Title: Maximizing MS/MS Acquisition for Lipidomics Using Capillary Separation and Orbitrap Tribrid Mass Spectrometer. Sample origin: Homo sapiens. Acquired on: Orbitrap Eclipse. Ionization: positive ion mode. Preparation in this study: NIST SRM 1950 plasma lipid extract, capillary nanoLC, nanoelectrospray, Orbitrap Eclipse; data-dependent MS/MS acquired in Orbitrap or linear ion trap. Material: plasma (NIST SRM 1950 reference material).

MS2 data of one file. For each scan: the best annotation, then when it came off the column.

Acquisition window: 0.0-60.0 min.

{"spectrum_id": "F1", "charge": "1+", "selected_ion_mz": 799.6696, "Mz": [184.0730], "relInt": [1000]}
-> Level 3: SM 41:2;O2 | C46H91N2O6P | [M+H]+. Elutes at 36.9 min.

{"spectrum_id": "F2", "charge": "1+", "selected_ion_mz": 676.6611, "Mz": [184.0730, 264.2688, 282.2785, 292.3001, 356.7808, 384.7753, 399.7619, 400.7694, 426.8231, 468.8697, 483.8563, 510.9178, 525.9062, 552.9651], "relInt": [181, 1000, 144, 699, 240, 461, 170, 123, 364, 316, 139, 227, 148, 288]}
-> Cer 44:2;O2, C44H85NO3, [M+H]+; ceramide by its class-specific fragments. Sum composition; the individual chains are not resolved. Elutes at 34.9 min.

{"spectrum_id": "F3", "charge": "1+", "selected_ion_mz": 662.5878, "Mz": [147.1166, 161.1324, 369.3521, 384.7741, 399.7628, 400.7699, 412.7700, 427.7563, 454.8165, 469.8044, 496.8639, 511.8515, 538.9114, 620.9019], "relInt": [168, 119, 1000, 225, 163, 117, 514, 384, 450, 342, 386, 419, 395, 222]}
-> [M+NH4]+ of CE 18:4, C45H72O2 (rule-based lipid annotation). Elutes at 39.3 min.

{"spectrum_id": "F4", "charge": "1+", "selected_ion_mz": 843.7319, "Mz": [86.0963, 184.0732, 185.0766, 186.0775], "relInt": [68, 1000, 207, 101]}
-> SM 44:1;O2, C49H99N2O6P, [M+H]+; sphingomyelin by its class-specific fragments. Elutes at 34.8 min.

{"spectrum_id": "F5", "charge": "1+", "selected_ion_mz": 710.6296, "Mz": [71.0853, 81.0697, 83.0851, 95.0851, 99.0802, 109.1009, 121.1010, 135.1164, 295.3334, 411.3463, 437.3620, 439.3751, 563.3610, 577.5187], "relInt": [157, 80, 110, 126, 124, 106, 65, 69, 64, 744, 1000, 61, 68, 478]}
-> [M+NH4]+ of TG 40:1, C43H80O6 (rule-based lipid annotation). Elutes at 35.2 min.

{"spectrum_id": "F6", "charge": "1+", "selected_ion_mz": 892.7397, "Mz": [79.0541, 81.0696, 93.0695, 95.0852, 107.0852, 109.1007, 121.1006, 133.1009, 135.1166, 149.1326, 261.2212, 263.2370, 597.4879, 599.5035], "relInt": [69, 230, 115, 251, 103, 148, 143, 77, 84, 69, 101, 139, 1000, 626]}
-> C57H98NO6+; most likely C57H94O6 as [M+NH4]+. No structure assigned. Likely class: Glycerolipids. Estimated probability 0.92. Elutes at 38.0 min.

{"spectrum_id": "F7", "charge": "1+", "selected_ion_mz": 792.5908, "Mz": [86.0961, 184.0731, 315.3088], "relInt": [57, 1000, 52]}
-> [M+H]+ of PC O-38:6, C46H82NO7P. Estimated probability 0.93. Elutes at 36.0 min.

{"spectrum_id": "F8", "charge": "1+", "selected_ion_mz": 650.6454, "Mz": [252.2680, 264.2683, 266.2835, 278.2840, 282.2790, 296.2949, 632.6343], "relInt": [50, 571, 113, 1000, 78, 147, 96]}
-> Cer 42:1;O2, C42H83NO3, [M+H]+; ceramide by its class-specific fragments. Elutes at 34.7 min.

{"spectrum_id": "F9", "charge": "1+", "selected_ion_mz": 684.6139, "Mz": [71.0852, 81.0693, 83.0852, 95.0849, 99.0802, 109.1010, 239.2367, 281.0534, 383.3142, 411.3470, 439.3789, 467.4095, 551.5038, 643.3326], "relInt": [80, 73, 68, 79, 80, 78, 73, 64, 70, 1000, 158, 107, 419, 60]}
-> The ion is C41H82NO6+. Likely class: Glycerolipids. Estimated probability 1.00. Elutes at 35.2 min.

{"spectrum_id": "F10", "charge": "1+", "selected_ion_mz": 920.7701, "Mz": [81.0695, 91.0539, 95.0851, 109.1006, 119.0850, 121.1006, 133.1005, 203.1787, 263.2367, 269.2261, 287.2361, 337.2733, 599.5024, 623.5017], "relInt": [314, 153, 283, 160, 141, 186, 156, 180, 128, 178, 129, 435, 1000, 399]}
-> triacylglycerol; TG 56:8; C59H98O6; [M+NH4]+. Elutes at 38.9 min.

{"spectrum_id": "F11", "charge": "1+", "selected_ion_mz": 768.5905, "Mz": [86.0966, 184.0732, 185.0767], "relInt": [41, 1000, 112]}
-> ether phosphatidylcholine; PC O-36:4; C44H82NO7P; [M+H]+. Elutes at 38.4 min.

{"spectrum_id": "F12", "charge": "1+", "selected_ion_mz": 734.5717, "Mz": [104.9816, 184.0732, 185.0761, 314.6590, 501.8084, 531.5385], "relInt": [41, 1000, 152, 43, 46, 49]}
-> PC 32:0, C40H80NO8P, [M+H]+; phosphatidylcholine by its class-specific fragments. Elutes at 37.7 min.

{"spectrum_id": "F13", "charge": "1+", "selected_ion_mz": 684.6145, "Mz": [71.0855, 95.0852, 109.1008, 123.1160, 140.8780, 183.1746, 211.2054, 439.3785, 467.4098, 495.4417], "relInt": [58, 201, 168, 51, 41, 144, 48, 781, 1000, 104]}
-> Level 3: TG 38:0 | C41H78O6 | [M+NH4]+. Sum composition; the individual chains are not resolved. Elutes at 34.8 min.

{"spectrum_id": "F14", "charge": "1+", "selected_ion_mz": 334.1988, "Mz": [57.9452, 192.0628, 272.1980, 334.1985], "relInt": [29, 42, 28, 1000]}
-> The ion is C17H29NNaO4+. Estimated probability 0.95. Elutes at 39.3 min.

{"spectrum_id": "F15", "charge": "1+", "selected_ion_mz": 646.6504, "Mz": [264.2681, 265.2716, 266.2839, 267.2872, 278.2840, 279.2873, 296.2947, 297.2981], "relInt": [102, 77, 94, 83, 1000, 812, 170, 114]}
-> C43H84NO2+; most likely C43H85NO3 as [M+H-H2O]+. No structure assigned. Likely class: Sphingolipids. Estimated probability 0.96. Elutes at 35.7 min.

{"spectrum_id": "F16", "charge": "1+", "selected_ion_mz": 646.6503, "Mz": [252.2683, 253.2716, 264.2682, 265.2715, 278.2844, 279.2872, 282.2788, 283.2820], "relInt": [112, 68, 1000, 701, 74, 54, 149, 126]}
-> [M+H-H2O]+ of Cer 18:1;O2/25:0, C43H85NO3 (rule-based lipid annotation). Elutes at 36.1 min.

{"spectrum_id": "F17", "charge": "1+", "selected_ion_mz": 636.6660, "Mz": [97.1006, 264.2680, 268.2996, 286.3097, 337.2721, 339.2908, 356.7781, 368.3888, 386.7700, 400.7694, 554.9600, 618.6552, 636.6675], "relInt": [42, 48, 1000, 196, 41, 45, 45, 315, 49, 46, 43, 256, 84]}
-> C42H86NO2+; most likely C42H85NO2 as [M+H]+. No structure assigned. Estimated probability 0.95. Elutes at 36.6 min.
Possible structures for C42H85NO2 [M+H]+ (probability): N-[(2S,3R)-3-hydroxyoctadecan-2-yl]tetracosanamide, CCCCCCCCCCCCCCCCCCCCCCCC(=O)NC(C)C(O)CCCCCCCCCCCCCCC 0.52; N-(1-hydroxyoctadecan-2-yl)tetracosanamide, CCCCCCCCCCCCCCCCCCCCCCCC(=O)NC(CO)CCCCCCCCCCCCCCCC 0.05; something else 0.43

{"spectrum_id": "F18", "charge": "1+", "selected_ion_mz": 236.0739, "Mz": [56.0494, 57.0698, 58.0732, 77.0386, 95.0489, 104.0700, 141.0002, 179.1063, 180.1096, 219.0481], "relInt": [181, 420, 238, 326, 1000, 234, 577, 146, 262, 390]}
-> The ion is C12H14NO2S+. Likely class: Benzene and substituted derivatives. Estimated probability 1.00. Elutes at 35.2 min.

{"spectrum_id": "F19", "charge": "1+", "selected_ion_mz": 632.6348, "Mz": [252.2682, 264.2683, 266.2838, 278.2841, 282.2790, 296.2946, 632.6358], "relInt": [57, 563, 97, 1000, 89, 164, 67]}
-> Level 3: Cer 42:1;O2 | C42H83NO3 | [M+H-H2O]+. Elutes at 34.7 min.

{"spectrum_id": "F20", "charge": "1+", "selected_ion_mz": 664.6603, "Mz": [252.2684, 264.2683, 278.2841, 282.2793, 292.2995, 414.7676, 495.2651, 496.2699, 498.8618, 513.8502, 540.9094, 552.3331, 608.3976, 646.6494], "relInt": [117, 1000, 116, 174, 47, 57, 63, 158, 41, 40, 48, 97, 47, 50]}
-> Fragments are those of a ceramide. Mass fits Cer 18:1;O2/25:0, C43H85NO3, as [M+H]+. Elutes at 36.1 min.

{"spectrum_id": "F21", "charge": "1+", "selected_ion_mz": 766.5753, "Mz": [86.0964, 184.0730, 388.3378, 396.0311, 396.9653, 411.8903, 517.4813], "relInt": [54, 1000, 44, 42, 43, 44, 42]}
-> The ion is C44H81NO7P+. Likely class: Glycerophospholipids. Estimated probability 0.99. Elutes at 38.2 min.

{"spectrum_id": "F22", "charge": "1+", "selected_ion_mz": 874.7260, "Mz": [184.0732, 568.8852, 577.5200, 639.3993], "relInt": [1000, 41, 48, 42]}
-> [M+H]+ of PC 42:0, C50H100NO8P (rule-based lipid annotation). Elutes at 36.4 min.

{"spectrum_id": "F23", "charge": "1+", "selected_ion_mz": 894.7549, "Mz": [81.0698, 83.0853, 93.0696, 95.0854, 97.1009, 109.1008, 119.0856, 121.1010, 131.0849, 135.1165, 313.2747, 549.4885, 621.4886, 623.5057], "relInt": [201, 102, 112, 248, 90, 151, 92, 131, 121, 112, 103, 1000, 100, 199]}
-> The ion is C57H100NO6+. Likely class: Glycerolipids. Estimated probability 1.00. Elutes at 39.5 min.

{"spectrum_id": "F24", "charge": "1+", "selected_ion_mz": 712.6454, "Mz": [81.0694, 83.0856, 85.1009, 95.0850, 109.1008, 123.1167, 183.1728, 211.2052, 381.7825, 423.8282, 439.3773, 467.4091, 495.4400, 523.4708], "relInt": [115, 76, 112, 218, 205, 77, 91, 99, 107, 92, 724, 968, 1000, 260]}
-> Lipid: TG 40:0 (C43H82O6, [M+NH4]+). Elutes at 36.8 min.

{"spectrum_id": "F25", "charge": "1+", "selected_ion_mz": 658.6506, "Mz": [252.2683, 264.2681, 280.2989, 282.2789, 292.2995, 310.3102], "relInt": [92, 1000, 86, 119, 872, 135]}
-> ceramide; Cer 44:2;O2; C44H85NO3; [M+H-H2O]+. Elutes at 35.0 min.

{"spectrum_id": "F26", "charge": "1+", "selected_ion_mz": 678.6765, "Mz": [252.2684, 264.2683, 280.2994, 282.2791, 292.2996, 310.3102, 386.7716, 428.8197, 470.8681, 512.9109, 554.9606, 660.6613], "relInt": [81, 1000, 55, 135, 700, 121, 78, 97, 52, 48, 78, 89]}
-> Fragments are those of a ceramide. Mass fits Cer 44:1;O2, C44H87NO3, as [M+H]+. Elutes at 37.1 min.

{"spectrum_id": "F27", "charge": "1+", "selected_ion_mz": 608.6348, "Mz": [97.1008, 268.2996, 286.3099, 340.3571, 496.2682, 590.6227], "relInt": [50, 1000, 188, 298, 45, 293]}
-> C40H82NO2+; most likely C40H81NO2 as [M+H]+. No structure assigned. Likely class: Fatty Acyls. Estimated probability 0.97. Elutes at 34.6 min.
Possible structures for C40H81NO2 [M+H]+ (probability): N-[(2S,3R)-3-hydroxyoctadecan-2-yl]docosanamide, CCCCCCCCCCCCCCCCCCCCCC(=O)NC(C)C(O)CCCCCCCCCCCCCCC 0.30; CCCCCCCCCCCCCCCCCCCCCC(=O)NC(CO)CCCCCCCCCCCCCCCC (in silico) 0.05; something else 0.65

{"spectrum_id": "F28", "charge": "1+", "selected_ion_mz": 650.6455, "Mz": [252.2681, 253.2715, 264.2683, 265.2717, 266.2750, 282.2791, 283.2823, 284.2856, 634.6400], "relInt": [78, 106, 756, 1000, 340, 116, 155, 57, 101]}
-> Level 3: Cer 18:1;O2/24:0 | C42H83NO3 | [M+H]+. Elutes at 35.1 min.

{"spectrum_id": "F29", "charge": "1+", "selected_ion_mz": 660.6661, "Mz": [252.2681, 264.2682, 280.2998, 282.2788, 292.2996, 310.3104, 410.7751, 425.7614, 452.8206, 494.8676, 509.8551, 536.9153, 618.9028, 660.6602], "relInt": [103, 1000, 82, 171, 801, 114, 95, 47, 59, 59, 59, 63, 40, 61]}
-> Fragments are those of a ceramide. Mass fits Cer 44:1;O2, C44H87NO3, as [M+H-H2O]+. Elutes at 37.1 min.
